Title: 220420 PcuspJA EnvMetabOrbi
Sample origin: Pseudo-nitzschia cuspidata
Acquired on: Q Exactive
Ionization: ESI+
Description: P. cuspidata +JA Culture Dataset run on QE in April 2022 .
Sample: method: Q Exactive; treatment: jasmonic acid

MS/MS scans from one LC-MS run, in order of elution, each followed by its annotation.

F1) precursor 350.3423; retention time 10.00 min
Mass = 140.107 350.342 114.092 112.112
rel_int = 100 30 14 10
annotation = [C8H14NO+] [precursor] [C6H12NO+] [C7H14N+]
Annotation: Likely formula C23H43NO ([M+H]+, ion C23H44NO+). Confidence 0.73.

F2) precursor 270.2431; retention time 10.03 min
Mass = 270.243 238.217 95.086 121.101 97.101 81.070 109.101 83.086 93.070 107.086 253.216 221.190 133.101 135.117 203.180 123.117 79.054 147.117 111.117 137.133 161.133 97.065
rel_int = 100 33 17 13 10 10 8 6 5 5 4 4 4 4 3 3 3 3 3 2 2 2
annotation = [precursor] [C15H28NO+ loss of CH4O] [C7H11+ loss of C9H21NO2] [C9H13+ loss of C7H19NO2] [C7H13+ loss of C9H19NO2] [C6H9+ loss of C10H23NO2] [C8H13+ loss of C8H19NO2] [C6H11+ loss of C10H21NO2] [C7H9+ loss of C9H23NO2] [C8H11+ loss of C8H21NO2] [C16H29O2+ loss of NH3] [C15H25O+ loss of CH7NO] [C10H13+ loss of C6H19NO2] [C10H15+ loss of C6H17NO2] [C15H23+ loss of CH9NO2] [C9H15+ loss of C7H17NO2] [C6H7+ loss of C10H25NO2] [C11H15+ loss of C5H17NO2] [C8H15+ loss of C8H17NO2] [C10H17+ loss of C6H15NO2] - [C6H9O+ loss of C10H23NO]
Annotation: Likely formula C16H31NO2 ([M+H]+, ion C16H32NO2+). Confidence 0.87.
Structure candidates for C16H31NO2 [M+H]+, most likely first: COC(=O)CCCCCCCC=CCCCCCN (in silico), p=11%; not listed, p=89%

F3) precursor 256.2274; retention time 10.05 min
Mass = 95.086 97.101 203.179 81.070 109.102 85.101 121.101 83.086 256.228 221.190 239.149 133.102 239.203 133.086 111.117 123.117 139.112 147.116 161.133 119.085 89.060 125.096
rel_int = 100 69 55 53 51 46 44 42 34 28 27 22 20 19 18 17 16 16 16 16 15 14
annotation = [C7H11+ loss of C8H19NO2] [C7H13+ loss of C8H17NO2] [C15H23+ loss of 2 H2O + NH3] [C6H9+ loss of C9H21NO2] [C8H13+ loss of C7H17NO2] [C6H13+ loss of C9H17NO2] [C9H13+ loss of C6H17NO2] [C6H11+ loss of C9H19NO2] [precursor] [C15H25O+ loss of H2O + NH3] - [C10H13+ loss of C5H17NO2] - - [C8H15+ loss of C7H15NO2] [C9H15+ loss of C6H15NO2] [C9H15O+ loss of C6H15NO] - [C12H17+ loss of C3H13NO2] [C9H11+ loss of C6H19NO2] - [C8H13O+ loss of C7H17NO]
Annotation: The ion is C15H30NO2+. Confidence 0.99.

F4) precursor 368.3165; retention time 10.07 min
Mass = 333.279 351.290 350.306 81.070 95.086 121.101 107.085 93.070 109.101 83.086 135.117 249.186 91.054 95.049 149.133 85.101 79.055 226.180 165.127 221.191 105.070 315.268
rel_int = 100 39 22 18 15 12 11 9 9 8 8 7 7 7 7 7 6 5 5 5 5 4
annotation = [C22H37O2+ loss of H2O + NH3] [C22H39O3+ loss of NH3] [C22H40NO2+ loss of H2O] [C6H9+] [C7H11+] [C9H13+] [C8H11+] [C7H9+] [C8H13+] [C6H11+] [C10H15+] - [C7H7+] [C6H7O+] [C11H17+] [C6H13+] [C6H7+] [C13H24NO2+ loss of C9H18O] [C11H17O+] [C15H25O+ loss of C7H17NO2] [C8H9+] [C22H35O+ loss of 2 H2O + NH3]
Annotation: The ion is C22H42NO3+. Confidence 1.00.

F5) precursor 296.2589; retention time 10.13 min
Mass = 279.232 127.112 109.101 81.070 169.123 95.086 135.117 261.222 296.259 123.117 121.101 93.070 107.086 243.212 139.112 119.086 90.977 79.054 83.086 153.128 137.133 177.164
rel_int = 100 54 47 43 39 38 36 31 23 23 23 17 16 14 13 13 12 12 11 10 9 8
annotation = [C18H31O2+ loss of NH3] [C8H15O+ loss of C10H19NO] [C8H13+ loss of C10H21NO2] [C6H9+] [C10H17O2+ loss of C8H17N] [C7H11+] [C10H15+ loss of C8H19NO2] [C18H29O+ loss of H2O + NH3] [precursor] [C9H15+ loss of C9H19NO2] [C9H13+ loss of C9H21NO2] [C7H9+] [C8H11+ loss of C10H23NO2] [C18H27+ loss of 2 H2O + NH3] [C9H15O+ loss of C9H19NO] [C9H11+ loss of C9H23NO2] - [C6H7+] [C6H11+] [C10H17O+ loss of C8H17NO] [C10H17+ loss of C8H17NO2] [C13H21+ loss of C5H13NO2]
Annotation: The ion is C18H34NO2+. Confidence 1.00.

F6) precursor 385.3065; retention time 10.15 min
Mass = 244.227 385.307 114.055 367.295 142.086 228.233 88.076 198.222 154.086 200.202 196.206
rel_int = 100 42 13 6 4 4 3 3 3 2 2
annotation = [C14H30NO2+ loss of C7H11NO2] [precursor] [C5H8NO2+] - [C7H12NO2+] - - - - - -
Annotation: Likely formula C21H40N2O4 ([M+H]+, ion C21H41N2O4+). Confidence 0.72.
Structure candidates, most likely first: CCCC(CC(N)=O)C(=O)NC(CC1CCCCC1)C(O)C(O)CC(C)C as [M+H]+, p=17%; Ethyl tumonoate a, CCCCCCCC=C(C)C(O)C(C)C(=O)N1CCCC1C(=O)OCC as [M+NH4]+, p=9%; not listed, p=74%

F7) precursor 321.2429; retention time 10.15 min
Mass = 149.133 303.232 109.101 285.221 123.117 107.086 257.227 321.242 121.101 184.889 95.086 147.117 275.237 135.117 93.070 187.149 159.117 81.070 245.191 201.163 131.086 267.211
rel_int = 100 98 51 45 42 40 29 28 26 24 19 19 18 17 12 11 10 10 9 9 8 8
annotation = [C11H17+ loss of C9H16O3] [C20H31O2+ loss of H2O] [C8H13+] [C20H29O+ loss of 2 H2O] [C9H15+ loss of C11H18O3] [C8H11+] [C19H29+ loss of CH2O2 + H2O] [precursor] [C9H13+] - [C7H11+] [C11H15+ loss of C9H18O3] [C19H31O+ loss of CH2O2] [C10H15+ loss of C10H18O3] [C7H9+] [C14H19+ loss of C6H14O3] [C12H15+ loss of C8H18O3] [C6H9+] [C17H25O+ loss of C3H8O2] [C15H21+ loss of C5H12O3] [C10H11+ loss of C10H22O3] [C20H27+ loss of 3 H2O]
Annotation: The ion is C20H33O3+. Likely class: Prenol lipids. Confidence 1.00.

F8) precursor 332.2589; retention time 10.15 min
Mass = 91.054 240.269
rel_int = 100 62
annotation = [C7H7+] -
Annotation: The ion is C21H34NO2+. Confidence 0.99.

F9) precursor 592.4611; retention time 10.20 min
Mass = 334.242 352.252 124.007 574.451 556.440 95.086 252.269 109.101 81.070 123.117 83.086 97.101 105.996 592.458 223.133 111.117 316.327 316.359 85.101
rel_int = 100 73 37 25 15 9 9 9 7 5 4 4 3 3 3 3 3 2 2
annotation = [C17H36NO3S+] [C17H38NO4S+] [C2H6NO3S+] [C32H64NO5S+ loss of H2O] [C32H62NO4S+ loss of 2 H2O] [C7H11+] [C17H34N+] [C8H13+] [C6H9+] [C9H15+] [C6H11+] [C7H13+] - [precursor] - - - - -
Annotation: Likely formula C32H65NO6S ([M+H]+, ion C32H66NO6S+). Likely class: Fatty Acyls. Confidence 0.94.
Structure candidates for C32H65NO6S [M+H]+, most likely first: CC(C)CCCCCCCCCCCC(O)C(CS(=O)(=O)O)NC(=O)C(O)CCCCCCCCCCC(C)C, p=23%; CCCCCCCCCCCCCCC(O)C(CS(=O)(=O)O)NC(=O)C(O)CCCCCCCCCCCCC, p=3%; not listed, p=74%

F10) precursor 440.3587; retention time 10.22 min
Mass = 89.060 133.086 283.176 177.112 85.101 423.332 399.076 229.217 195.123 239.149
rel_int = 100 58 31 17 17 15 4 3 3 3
annotation = [C4H9O2+] [C6H13O3+] [C12H27O7+ loss of C10H23N] [C8H17O4+] [C6H13+] [C22H47O7+ loss of NH3] - - - -
Annotation: Likely formula C22H46O7 ([M+NH4]+, ion C22H50NO7+). Likely class: Organooxygen compounds. Confidence 0.99.
Structure candidates for C22H46O7 [M+NH4]+, most likely first: CCCCCCCCCCOCCOCCOCCOCCOCCOCCO, p=45%; CC(C)CCCCCCCOCCOCCOCCOCCOCCOCCO, p=6%; not listed, p=49%

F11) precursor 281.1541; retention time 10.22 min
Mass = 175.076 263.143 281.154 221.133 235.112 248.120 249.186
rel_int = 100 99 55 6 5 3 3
annotation = [C11H11O2+ loss of C8H10] [C19H19O+ loss of H2O] [precursor] [C17H17+ loss of C2H4O2] [C17H15O+ loss of C2H6O] - -
Annotation: Likely formula C19H20O2 ([M+H]+, ion C19H21O2+). Confidence 0.84.

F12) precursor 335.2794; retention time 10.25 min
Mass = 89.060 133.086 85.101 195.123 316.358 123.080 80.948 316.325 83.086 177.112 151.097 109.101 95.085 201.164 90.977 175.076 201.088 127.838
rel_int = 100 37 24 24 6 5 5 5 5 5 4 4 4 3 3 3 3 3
annotation = - - [C6H13+] [C8H19O5+ loss of C10H20] - [C8H11O+] - - [C6H11+] - [C6H15O4+ loss of C12H24O] - - - - - - -
Annotation: Likely formula C18H38O5 ([M+H]+, ion C18H39O5+). Likely class: Organooxygen compounds. Confidence 0.96.
Structure candidates for C18H38O5 [M+H]+, most likely first: 2-[2-[2-(2-decoxyethoxy)ethoxy]ethoxy]ethanol, CCCCCCCCCCOCCOCCOCCOCCO, p=44%; 2-[2-[2-[2-(8-methylnonoxy)ethoxy]ethoxy]ethoxy]ethanol, CC(C)CCCCCCCOCCOCCOCCOCCO, p=4%; 2-[2-[2-[2-(3-methylnonoxy)ethoxy]ethoxy]ethoxy]ethanol, CCCCCCC(C)CCOCCOCCOCCOCCO, p=3%; not listed, p=49%

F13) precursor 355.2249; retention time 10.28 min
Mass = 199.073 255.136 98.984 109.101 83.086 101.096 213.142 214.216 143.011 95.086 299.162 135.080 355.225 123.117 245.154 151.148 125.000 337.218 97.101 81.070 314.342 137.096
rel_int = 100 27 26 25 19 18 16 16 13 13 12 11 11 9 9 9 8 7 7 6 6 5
annotation = [C6H16O5P+ loss of C10H20O] [C10H24O5P+ loss of C6H12O] [H4O4P+] [C8H13+] [C6H11+] [C6H13O+] - - [C2H8O5P+] [C7H11+] [C12H28O6P+ loss of C4H8] [C9H11O+] [precursor] [C9H15+] - [C11H19+] [C2H6O4P+] - [C7H13+] [C6H9+] - [C9H13O+]
Annotation: Likely formula C16H35O6P ([M+H]+, ion C16H36O6P+). Likely class: Organic phosphoric acids and derivatives. Confidence 0.94.
Structure candidates for C16H35O6P [M+H]+, most likely first: CCCCOCCOP(=O)(OCCCC)OCCOCCCC (in silico), p=22%; not listed, p=78%

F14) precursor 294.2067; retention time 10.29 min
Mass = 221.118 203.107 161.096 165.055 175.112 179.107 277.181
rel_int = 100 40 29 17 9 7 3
annotation = [C13H17O3+ loss of C4H11N] - [C11H13O+ loss of C6H15NO2] [C9H9O3+ loss of C8H19N] [C12H15O+ loss of C5H13NO2] [C11H15O2+ loss of C6H13NO] -
Annotation: The ion is C17H28NO3+. Likely class: Benzene and substituted derivatives. Confidence 1.00.

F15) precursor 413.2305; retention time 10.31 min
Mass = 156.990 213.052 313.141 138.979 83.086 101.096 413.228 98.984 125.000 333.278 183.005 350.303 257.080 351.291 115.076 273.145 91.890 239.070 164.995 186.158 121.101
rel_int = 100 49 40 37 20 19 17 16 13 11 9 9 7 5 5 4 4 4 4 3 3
annotation = [C2H6O6P+] [C6H14O6P+] [C12H26O7P+ loss of C6H12O] [C2H4O5P+] [C6H11+] [C6H13O+] [precursor] [H4O4P+] [C2H6O4P+] - [C4H8O6P+] - - - [C6H11O2+] - - - - - -
Annotation: Likely formula C18H37O8P ([M+H]+, ion C18H38O8P+). Confidence 0.94.
Structure candidates for C18H37O8P [M+H]+, most likely first: CCCCOCCOP(=O)(OCCOCCCC)OCC(=O)OCCCC (in silico), p=17%; not listed, p=83%

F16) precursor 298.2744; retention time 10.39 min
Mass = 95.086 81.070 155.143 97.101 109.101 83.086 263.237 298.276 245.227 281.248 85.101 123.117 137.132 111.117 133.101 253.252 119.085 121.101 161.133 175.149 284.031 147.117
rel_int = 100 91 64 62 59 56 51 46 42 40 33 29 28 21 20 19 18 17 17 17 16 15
annotation = [C7H11+] [C6H9+] [C10H19O+ loss of C8H17NO] [C7H13+] [C8H13+ loss of C10H23NO2] [C6H11+] [C18H31O+ loss of H2O + NH3] [precursor] [C18H29+ loss of 2 H2O + NH3] [C18H33O2+ loss of NH3] [C6H13+] [C9H15+ loss of C9H21NO2] [C10H17+ loss of C8H19NO2] [C8H15+ loss of C10H21NO2] [C10H13+ loss of C8H23NO2] [C17H33O+ loss of CH3NO] [C9H11+ loss of C9H25NO2] [C9H13+ loss of C9H23NO2] [C12H17+ loss of C6H19NO2] - - [C11H15+ loss of C7H21NO2]
Annotation: The ion is C18H36NO2+. Likely class: Fatty Acyls. Confidence 1.00.

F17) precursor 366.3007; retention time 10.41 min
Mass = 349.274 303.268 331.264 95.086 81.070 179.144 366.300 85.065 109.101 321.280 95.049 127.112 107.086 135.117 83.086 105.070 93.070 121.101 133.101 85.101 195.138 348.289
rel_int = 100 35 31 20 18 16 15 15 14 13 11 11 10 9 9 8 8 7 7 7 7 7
annotation = [C22H37O3+ loss of NH3] [C21H35O+ loss of CH5NO2] [C22H35O2+ loss of H2O + NH3] [C7H11+] [C6H9+] [C12H19O+ loss of C10H21NO2] [precursor] [C5H9O+] [C8H13+] [C21H37O2+ loss of CH3NO] [C6H7O+] [C8H15O+] [C8H11+] [C10H15+] [C6H11+] [C8H9+] [C7H9+] [C9H13+] [C10H13+] [C6H13+] [C12H19O2+ loss of C10H21NO] [C22H38NO2+ loss of H2O]
Annotation: The ion is C22H40NO3+. Confidence 1.00.

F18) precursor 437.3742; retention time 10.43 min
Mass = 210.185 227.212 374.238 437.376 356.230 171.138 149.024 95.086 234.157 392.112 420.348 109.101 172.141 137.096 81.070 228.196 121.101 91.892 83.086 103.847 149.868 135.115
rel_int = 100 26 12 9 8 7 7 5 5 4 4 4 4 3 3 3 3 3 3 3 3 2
annotation = [C13H24NO+] [C13H27N2O+] - [precursor] - [C10H19O2+] [C8H5O3+] [C7H11+] - - [C26H46NO3+ loss of NH3] - - - - - - - - - - -
Annotation: The ion is C26H49N2O3+. Confidence 0.98.

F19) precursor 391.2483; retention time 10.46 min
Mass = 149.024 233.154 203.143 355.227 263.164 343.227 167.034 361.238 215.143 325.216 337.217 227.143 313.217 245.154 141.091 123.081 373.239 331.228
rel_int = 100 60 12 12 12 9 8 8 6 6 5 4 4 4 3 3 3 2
annotation = [C8H5O3+] [C15H21O2+ loss of C8H14O3] [C14H19O+ loss of C9H16O4] [C23H31O3+ loss of 2 H2O] [C16H23O3+ loss of C7H12O2] [C22H31O3+ loss of CH4O2] [C8H7O4+] [C22H33O4+ loss of CH2O] [C15H19O+ loss of C8H16O4] [C22H29O2+ loss of CH6O3] [C23H29O2+ loss of 3 H2O] [C16H19O+ loss of C7H16O4] [C21H29O2+ loss of C2H6O3] - - - - -
Annotation: The ion is C23H35O5+. Confidence 0.99.

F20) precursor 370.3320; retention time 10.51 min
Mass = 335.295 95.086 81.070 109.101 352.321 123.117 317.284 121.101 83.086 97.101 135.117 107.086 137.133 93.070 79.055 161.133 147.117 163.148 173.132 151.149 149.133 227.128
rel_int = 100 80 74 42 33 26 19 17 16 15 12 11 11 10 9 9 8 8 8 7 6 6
annotation = [C22H39O2+ loss of H2O + NH3] [C7H11+] [C6H9+] [C8H13+] [C22H42NO2+ loss of H2O] [C9H15+] [C22H37O+ loss of 2 H2O + NH3] [C9H13+] [C6H11+] [C7H13+] [C10H15+] [C8H11+] [C10H17+] [C7H9+] [C6H7+] [C12H17+] [C11H15+] [C12H19+] [C13H17+ loss of C9H27NO3] [C11H19+] [C11H17+] -
Annotation: The ion is C22H44NO3+. Confidence 0.99.

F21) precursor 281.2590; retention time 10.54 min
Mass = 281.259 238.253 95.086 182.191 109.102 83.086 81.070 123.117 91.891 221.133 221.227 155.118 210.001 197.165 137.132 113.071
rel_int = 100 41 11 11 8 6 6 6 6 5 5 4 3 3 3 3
annotation = [precursor] [C16H32N+ loss of HNCO] [C7H11+ loss of C10H22N2O] [C12H24N+ loss of C5H9NO] [C8H13+ loss of C9H20N2O] [C6H11+ loss of C11H22N2O] [C6H9+] [C9H15+ loss of C8H18N2O] - - [C16H29+ loss of CH4N2O] [C8H15N2O+ loss of C9H18] - [C11H21N2O+ loss of C6H12] [C10H17+ loss of C7H16N2O] [C5H9N2O+ loss of C12H24]
Annotation: The ion is C17H33N2O+. Confidence 0.99.

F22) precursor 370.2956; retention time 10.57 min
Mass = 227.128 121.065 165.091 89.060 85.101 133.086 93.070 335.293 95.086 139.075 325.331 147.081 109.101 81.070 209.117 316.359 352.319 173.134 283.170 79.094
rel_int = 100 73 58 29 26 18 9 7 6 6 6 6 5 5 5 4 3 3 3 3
annotation = [C12H19O4+ loss of C9H21N] [C8H9O+] [C10H13O2+] - [C6H13+] - [C7H9+] - [C7H11+] [C8H11O2+] - [C10H11O+] [C8H13+] [C6H9+] - - - - - -
Annotation: Likely formula C21H36O4 ([M+NH4]+, ion C21H40NO4+). Likely class: Phenol ethers. Confidence 0.98.
Structure candidates for C21H36O4 [M+NH4]+, most likely first: CCCCCCC(C)(C)c1ccc(OCCOCCOCCO)cc1, p=29%; not listed, p=71%

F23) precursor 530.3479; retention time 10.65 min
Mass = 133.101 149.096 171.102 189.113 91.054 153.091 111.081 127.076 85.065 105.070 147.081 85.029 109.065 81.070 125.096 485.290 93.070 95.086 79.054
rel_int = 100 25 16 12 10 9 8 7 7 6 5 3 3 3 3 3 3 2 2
annotation = [C10H13+] [C10H13O+] [C9H15O3+] [C9H17O4+] [C7H7+] [C9H13O2+] [C7H11O+] [C7H11O2+] [C5H9O+] [C8H9+] [C10H11O+] - - - - - - - -
Annotation: The ion is C31H48NO6+. Likely class: Benzene and substituted derivatives. Confidence 0.97.

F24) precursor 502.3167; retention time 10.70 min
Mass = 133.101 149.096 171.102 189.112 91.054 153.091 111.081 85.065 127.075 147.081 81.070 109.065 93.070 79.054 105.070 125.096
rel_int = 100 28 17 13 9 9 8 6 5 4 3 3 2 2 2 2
annotation = [C10H13+] [C10H13O+] [C9H15O3+] [C9H17O4+] [C7H7+] [C9H13O2+] - [C5H9O+] - [C10H11O+] - [C7H9O+] - [C6H7+] [C8H9+] -
Annotation: C29H40O6, [M+NH4]+: CCCc1ccc(C2OC(C(O)CO)C3OC(c4ccc(CCC)cc4)OC(CCC)C3O2)cc1 or an isomer (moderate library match). (Benzenoids > Benzene and substituted derivatives)

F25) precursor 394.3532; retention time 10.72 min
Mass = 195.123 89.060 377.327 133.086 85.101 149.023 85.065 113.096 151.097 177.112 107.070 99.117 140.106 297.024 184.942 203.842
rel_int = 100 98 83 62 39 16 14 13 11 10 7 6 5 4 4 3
annotation = [C8H19O5+ loss of C13H29N] - [C21H45O5+ loss of NH3] - [C6H13+] - [C5H9O+] [C7H13O+] [C6H15O4+] - [C4H11O3+] [C7H15+] - - - -
Annotation: Likely formula C21H44O5 ([M+NH4]+, ion C21H48NO5+). Likely class: Organooxygen compounds. Confidence 0.97.
Structure candidates for C21H44O5 [M+NH4]+, most likely first: 2-[2-[2-(2-tridecoxyethoxy)ethoxy]ethoxy]ethanol, CCCCCCCCCCCCCOCCOCCOCCOCCO, p=39%; 2-[2-[2-[2-(11-methyldodecoxy)ethoxy]ethoxy]ethoxy]ethanol, CC(C)CCCCCCCCCCOCCOCCOCCOCCO, p=11%; CCCCCCCCCC(C)CCOCCOCCOCCOCCO (in silico), p=3%; not listed, p=47%
